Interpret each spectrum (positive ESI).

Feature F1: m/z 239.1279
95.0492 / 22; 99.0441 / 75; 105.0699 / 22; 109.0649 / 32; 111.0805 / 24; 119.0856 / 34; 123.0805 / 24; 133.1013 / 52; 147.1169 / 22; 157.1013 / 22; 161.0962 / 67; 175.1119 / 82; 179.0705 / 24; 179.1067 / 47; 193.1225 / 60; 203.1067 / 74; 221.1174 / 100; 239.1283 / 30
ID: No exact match. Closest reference: artemisinin, CC1CCC2C(C)C(=O)OC3OC4(C)CCC1C32OO4 ([M+H-H2O]+ 265.1434), shifted by -26.0157 (-C2H2). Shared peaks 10, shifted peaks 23. Ion formula C13H19O4+. The formula is firmer than the structure. RT 317 s.
Fragment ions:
- 95.0492 C6H7O+
- 99.0441 C5H7O2+
- 105.0699 C8H9+
- 109.0649 C7H9O+
- 119.0856 C9H11+
- 147.1169 C11H15+
- 157.1013 C12H13+
- 161.0962 C11H13O+
- 175.1119 C12H15O+
- 179.1067 C11H15O2+
- 193.1225 C12H17O2+
- 203.1067 C13H15O2+
- 221.1174 C13H17O3+
- 239.1283 C13H19O4+ precursor

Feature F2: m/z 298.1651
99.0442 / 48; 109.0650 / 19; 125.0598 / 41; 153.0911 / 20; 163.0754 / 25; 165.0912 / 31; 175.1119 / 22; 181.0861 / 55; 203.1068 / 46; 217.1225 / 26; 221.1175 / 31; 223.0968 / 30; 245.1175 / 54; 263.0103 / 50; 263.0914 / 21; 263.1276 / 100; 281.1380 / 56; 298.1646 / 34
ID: C15H24NO5+; most likely C15H20O5 as [M+NH4]+. No structure assigned. RT 317 s.
Fragment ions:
- 99.0442 C5H7O2+
- 109.0650 C7H9O+
- 125.0598 C7H9O2+
- 153.0911 C9H13O2+
- 163.0754 C10H11O2+
- 165.0912 C10H13O2+
- 175.1119 C12H15O+
- 181.0861 C10H13O3+
- 203.1068 C13H15O2+
- 217.1225 C14H17O2+
- 221.1175 C13H17O3+
- 223.0968 C12H15O4+
- 245.1175 C15H17O3+
- 263.1276 C15H19O4+
- 281.1380 C15H21O5+
- 298.1646 C15H24NO5+ precursor

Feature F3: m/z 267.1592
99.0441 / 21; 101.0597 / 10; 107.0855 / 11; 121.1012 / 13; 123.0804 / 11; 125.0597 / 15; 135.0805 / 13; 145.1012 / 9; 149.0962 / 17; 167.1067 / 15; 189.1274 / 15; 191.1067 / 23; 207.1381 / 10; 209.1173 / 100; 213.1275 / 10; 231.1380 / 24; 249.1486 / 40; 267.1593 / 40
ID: The ion is C15H23O4+. RT 318 s.
Fragment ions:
- 99.0441 C5H7O2+
- 101.0597 C5H9O2+
- 107.0855 C8H11+
- 125.0597 C7H9O2+
- 167.1067 C10H15O2+
- 189.1274 C13H17O+
- 191.1067 C12H15O2+
- 207.1381 C13H19O2+
- 209.1173 C12H17O3+
- 213.1275 C15H17O+
- 231.1380 C15H19O2+
- 249.1486 C15H21O3+
- 267.1593 C15H23O4+ precursor

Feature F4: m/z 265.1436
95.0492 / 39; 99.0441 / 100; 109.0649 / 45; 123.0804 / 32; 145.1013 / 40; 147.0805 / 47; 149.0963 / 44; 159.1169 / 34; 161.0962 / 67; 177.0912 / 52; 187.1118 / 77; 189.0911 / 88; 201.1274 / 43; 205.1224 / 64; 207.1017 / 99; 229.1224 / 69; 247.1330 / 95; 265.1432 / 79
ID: The ion is C15H21O4+. RT 318 s.
Fragment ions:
- 95.0492 C6H7O+
- 99.0441 C5H7O2+
- 109.0649 C7H9O+
- 147.0805 C10H11O+
- 159.1169 C12H15+
- 161.0962 C11H13O+
- 177.0912 C11H13O2+
- 187.1118 C13H15O+
- 189.0911 C12H13O2+
- 201.1274 C14H17O+
- 205.1224 C13H17O2+
- 207.1017 C12H15O3+
- 229.1224 C15H17O2+
- 247.1330 C15H19O3+
- 265.1432 C15H21O4+ precursor

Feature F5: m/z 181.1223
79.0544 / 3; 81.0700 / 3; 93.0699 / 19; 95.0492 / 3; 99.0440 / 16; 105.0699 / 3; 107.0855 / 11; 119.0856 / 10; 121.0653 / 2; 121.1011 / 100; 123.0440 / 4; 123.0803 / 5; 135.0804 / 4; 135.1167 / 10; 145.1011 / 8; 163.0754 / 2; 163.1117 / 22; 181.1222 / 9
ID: The ion is C11H17O2+. May be an in-source fragment. RT 318 s.
Fragment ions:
- 93.0699 C7H9+
- 99.0440 C5H7O2+
- 107.0855 C8H11+
- 119.0856 C9H11+
- 135.1167 C10H15+
- 163.1117 C11H15O+
- 181.1222 C11H17O2+ precursor

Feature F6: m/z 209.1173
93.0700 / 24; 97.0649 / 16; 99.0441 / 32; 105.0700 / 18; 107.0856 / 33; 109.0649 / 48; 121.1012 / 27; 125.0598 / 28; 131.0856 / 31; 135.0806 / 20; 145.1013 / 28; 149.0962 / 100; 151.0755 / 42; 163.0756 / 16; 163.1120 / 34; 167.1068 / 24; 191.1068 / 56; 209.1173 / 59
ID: The ion is C12H17O3+. RT 318 s.
Fragment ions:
- 93.0700 C7H9+
- 97.0649 C6H9O+
- 99.0441 C5H7O2+
- 105.0700 C8H9+
- 107.0856 C8H11+
- 109.0649 C7H9O+
- 125.0598 C7H9O2+
- 131.0856 C10H11+
- 151.0755 C9H11O2+
- 163.0756 C10H11O2+
- 163.1120 C11H15O+
- 167.1068 C10H15O2+
- 191.1068 C12H15O2+
- 209.1173 C12H17O3+ precursor

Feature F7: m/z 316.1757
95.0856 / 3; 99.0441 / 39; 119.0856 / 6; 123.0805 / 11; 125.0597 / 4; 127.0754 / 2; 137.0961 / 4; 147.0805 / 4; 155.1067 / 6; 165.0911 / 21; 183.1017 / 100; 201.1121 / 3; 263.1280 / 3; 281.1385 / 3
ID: The ion is C15H26NO6+. RT 319 s.
Fragment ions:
- 99.0441 C5H7O2+
- 119.0856 C9H11+
- 137.0961 C9H13O+
- 147.0805 C10H11O+
- 155.1067 C9H15O2+
- 165.0911 C10H13O2+
- 183.1017 C10H15O3+

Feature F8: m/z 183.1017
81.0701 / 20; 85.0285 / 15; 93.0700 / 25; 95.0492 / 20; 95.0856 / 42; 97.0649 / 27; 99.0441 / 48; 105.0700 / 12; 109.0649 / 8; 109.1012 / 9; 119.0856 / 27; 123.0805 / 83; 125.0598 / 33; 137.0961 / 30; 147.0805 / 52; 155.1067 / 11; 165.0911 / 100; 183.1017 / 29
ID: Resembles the [M+H-H2O]+ spectrum of 3-hydroxy-4-decenoic acid (CCCCCC=CC(O)CC(=O)O, m/z 169.1223); the precursor differs by +O -H2. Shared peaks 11, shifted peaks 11. That gives C10H15O3+. The scaffold is a hypothesis. Co-elutes with F7, which gives this ion as a fragment: possibly formed in the source. RT 319 s.
Fragment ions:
- 81.0701 C6H9+
- 85.0285 C4H5O2+
- 93.0700 C7H9+
- 95.0492 C6H7O+
- 95.0856 C7H11+
- 97.0649 C6H9O+
- 99.0441 C5H7O2+
- 105.0700 C8H9+
- 109.0649 C7H9O+
- 109.1012 C8H13+
- 125.0598 C7H9O2+
- 137.0961 C9H13O+
- 147.0805 C10H11O+
- 165.0911 C10H13O2+
- 183.1017 C10H15O3+ precursor

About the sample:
Source given for the study: environmental samples
Mass spectrometer: Q Exactive
Study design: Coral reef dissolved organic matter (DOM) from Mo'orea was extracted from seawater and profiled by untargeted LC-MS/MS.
Method: Q Exactive LC-MS/MS, PPL extract
Material: seawater DOM (PPL extract)
Setting: coral reef, Mo'orea
Study: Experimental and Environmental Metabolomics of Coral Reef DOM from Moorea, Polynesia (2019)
